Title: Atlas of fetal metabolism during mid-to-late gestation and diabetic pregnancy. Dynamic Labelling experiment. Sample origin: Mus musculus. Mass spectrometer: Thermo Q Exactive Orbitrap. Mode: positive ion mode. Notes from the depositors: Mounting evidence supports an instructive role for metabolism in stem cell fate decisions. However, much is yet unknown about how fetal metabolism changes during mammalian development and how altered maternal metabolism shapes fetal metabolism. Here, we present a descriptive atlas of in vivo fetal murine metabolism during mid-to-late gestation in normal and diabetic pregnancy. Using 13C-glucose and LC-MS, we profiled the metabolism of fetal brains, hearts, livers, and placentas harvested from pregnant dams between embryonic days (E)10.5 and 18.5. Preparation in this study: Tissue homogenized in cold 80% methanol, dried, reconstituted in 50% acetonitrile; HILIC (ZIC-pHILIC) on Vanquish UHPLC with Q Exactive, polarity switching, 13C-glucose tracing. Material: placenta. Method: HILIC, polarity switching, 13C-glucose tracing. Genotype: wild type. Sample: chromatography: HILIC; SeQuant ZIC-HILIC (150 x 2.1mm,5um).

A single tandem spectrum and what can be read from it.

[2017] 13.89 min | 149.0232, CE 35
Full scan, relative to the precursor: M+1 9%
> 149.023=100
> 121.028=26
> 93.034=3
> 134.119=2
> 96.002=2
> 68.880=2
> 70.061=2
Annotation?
Composition C8H5O3+; not identified further.
Peak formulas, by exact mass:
  93.034: C6H5O+ (loss of C2O2)
  121.028: C7H5O2+ (loss of CO)
  149.023: C8H5O3+ precursor
